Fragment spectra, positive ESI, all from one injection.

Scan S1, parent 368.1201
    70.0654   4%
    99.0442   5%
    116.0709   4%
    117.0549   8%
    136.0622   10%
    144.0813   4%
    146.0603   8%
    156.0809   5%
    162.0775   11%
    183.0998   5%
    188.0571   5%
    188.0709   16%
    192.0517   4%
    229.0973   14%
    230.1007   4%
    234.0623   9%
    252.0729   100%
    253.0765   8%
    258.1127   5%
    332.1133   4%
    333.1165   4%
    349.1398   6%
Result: Ion C14H18N5O7+, likely [M+H]+ of C14H17N5O7; structure open. Likely class: Purine nucleosides. Estimated probability 0.93. tR 52 s.
Chance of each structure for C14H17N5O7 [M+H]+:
21% O=C(O)CC(Nc1ncnc2c1ncn2C1CC(O)C(CO)O1)C(=O)O (in silico)
79% other

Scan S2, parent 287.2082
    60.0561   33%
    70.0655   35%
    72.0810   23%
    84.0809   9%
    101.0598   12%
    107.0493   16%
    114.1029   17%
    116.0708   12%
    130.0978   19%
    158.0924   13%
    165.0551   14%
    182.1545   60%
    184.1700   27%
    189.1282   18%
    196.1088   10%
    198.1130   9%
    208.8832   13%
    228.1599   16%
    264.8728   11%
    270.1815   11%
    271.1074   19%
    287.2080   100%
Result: Tentative composition C13H27N4O3+. Estimated probability 0.65. tR 66 s.

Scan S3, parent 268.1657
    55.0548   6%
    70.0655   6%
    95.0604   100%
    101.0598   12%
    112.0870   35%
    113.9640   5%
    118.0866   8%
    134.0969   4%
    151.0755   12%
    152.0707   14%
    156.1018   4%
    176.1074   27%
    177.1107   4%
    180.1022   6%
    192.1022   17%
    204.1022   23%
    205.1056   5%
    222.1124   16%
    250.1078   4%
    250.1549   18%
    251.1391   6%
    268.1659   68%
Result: Ion C13H22N3O3+, likely [M+H]+ of C13H21N3O3; structure open. Likely class: Fatty Acyls. Estimated probability 0.89. tR 78 s.
Chance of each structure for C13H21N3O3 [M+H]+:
16% O=C(O)CCCCCCC(=O)NCCc1cnc[nH]1 (in silico)
84% other

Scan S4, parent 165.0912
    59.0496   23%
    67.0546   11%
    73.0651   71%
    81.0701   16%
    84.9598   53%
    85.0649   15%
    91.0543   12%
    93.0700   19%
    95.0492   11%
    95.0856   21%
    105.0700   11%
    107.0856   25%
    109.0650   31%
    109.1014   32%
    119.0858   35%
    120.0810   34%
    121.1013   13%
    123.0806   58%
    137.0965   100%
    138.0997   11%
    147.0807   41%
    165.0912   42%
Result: Formula only (level 4): ion C10H13O2+; adduct uncertain. tR 103 s.

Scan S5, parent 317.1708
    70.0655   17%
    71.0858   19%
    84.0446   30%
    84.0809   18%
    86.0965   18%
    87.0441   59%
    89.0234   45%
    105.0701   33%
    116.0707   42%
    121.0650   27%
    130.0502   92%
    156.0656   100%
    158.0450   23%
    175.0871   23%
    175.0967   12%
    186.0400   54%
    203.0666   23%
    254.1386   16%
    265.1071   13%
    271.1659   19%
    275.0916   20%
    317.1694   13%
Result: Ion C14H25N2O6+, likely [M+H]+ of C14H24N2O6; structure open. Likely class: Carboxylic acids and derivatives. Estimated probability 0.90. tR 107 s.

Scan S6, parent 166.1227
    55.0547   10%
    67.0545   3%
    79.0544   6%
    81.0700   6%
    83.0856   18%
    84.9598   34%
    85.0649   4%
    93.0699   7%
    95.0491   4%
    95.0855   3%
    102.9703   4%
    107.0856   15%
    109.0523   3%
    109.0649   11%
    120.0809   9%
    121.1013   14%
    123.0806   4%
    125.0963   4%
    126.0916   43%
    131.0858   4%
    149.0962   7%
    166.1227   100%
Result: Ion formula C10H16NO+; adduct and structure open. Estimated probability 0.93. tR 153 s.

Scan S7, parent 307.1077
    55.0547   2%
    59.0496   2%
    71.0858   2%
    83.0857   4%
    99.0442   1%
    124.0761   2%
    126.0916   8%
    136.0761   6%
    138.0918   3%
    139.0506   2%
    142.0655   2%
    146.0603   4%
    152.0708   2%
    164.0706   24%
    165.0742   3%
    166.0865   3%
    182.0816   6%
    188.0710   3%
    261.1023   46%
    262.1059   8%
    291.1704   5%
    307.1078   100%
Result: Tentative composition C18H15N2O3+. Estimated probability 0.63. tR 174 s.

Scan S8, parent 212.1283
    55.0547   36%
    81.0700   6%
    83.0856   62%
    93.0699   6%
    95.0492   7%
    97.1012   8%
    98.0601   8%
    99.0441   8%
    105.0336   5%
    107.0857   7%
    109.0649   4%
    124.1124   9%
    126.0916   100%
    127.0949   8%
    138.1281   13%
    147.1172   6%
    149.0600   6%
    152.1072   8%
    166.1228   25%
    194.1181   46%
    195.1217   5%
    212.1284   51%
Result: Ion formula C11H18NO3+; adduct and structure open. Estimated probability 1.00. tR 187 s.

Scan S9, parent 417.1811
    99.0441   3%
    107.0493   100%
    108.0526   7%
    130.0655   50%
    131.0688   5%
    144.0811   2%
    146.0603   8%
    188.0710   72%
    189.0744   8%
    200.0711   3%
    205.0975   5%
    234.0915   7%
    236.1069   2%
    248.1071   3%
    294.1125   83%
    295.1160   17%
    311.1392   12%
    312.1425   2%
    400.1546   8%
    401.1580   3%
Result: Ion C25H25N2O4+, likely [M+H]+ of C25H24N2O4; structure open. Estimated probability 0.99. tR 194 s.

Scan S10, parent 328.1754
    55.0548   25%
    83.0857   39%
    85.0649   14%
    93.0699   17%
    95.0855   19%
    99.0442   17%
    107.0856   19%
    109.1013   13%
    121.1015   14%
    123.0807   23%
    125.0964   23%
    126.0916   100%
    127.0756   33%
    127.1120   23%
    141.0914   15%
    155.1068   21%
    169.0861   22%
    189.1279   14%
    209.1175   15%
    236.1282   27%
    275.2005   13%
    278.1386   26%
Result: Tentative composition C16H26NO6+. Estimated probability 0.80. tR 208 s.

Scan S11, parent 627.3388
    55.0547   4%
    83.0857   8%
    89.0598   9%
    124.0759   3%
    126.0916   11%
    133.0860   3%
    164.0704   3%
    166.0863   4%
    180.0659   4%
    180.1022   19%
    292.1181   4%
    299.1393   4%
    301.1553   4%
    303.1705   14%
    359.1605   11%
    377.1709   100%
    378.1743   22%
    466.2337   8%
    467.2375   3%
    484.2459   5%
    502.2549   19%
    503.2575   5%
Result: Ion C33H47N4O8+, likely [M+H]+ of C33H46N4O8; structure open. Likely class: Tetrapyrroles and derivatives. Estimated probability 0.97. tR 214 s.

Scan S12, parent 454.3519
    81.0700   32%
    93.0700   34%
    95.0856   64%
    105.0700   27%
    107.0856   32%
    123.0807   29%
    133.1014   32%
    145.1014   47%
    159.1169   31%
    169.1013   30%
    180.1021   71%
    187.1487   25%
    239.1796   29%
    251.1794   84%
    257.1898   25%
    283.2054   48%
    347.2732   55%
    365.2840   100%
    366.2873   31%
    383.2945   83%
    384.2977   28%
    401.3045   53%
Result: Ion formula C26H48NO5+; adduct and structure open. Likely class: Steroids and steroid derivatives. Estimated probability 0.97. tR 234 s.

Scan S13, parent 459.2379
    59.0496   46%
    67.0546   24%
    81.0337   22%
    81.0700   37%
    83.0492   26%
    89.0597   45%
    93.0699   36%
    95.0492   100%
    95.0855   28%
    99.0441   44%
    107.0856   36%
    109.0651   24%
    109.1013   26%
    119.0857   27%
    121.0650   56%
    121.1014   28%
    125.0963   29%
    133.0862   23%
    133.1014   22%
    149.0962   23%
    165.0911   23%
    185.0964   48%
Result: Ion formula C26H35O7+; adduct and structure open. Estimated probability 0.97. tR 236 s.

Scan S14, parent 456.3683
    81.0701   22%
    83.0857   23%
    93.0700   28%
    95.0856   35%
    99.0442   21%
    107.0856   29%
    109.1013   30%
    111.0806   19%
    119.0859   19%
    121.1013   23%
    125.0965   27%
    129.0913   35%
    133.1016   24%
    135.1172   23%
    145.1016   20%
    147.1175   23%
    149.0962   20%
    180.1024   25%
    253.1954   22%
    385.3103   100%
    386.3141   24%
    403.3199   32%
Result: Ion formula C26H50NO5+; adduct and structure open. Likely class: Steroids and steroid derivatives. Estimated probability 0.99. tR 250 s.

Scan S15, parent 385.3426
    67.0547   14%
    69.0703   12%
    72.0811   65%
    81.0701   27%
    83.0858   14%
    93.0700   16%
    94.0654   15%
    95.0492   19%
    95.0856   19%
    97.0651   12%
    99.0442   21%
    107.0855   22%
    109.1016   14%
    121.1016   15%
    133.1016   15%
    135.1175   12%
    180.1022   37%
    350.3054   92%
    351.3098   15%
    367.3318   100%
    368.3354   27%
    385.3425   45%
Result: Ion C22H45N2O3+, likely [M+H]+ of C22H44N2O3; structure open. Estimated probability 0.73. tR 251 s.

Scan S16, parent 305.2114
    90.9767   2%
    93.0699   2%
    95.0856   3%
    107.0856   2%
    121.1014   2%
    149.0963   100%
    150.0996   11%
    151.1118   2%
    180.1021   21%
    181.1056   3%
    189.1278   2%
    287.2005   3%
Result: Ion C19H29O3+, likely [M+H]+ of C19H28O3; structure open. Estimated probability 0.96. tR 251 s.
Chance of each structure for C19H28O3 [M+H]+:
15% Cc1cc(C)c2c(c1C)OC(C)(CCCC(C)C(=O)O)CC2 (in silico)
85% other

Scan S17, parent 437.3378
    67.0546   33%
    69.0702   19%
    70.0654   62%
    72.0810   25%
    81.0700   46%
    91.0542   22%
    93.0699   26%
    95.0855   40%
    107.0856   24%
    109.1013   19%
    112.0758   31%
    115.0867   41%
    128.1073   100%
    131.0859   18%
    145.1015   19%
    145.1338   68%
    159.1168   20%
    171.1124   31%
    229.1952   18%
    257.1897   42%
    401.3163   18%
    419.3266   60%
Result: Ion C25H45N2O4+, likely [M+H]+ of C25H44N2O4; structure open. Estimated probability 0.80. tR 263 s.

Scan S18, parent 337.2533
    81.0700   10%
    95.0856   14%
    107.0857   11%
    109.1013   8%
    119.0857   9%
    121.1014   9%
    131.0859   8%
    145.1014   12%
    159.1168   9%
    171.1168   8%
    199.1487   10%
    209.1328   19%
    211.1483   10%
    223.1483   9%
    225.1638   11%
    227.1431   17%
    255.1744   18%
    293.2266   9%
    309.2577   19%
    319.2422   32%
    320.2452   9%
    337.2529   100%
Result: Ion formula C24H33O+; adduct and structure open. Estimated probability 0.90. tR 280 s.

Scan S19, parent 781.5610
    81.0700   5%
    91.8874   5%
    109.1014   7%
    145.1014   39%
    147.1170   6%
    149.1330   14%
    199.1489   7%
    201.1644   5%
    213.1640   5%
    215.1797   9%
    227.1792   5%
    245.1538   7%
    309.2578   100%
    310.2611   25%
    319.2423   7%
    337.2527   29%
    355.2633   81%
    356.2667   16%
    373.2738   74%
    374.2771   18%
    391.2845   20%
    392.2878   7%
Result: Ion formula C48H77O8+; adduct and structure open. Likely class: Steroids and steroid derivatives. Estimated probability 1.00. tR 281 s.

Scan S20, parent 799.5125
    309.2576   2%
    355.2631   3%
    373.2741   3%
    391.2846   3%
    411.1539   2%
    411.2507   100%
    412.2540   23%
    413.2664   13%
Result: Ion formula C48H72NaO8+; adduct and structure open. Likely class: Steroids and steroid derivatives. Estimated probability 0.99. tR 286 s.

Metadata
Organism or sample type: Homo sapiens
Acquired on: Q Exactive
Study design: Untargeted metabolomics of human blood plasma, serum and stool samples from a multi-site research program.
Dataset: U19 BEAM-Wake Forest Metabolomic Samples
Keywords: Serum, Plasma, Fecal
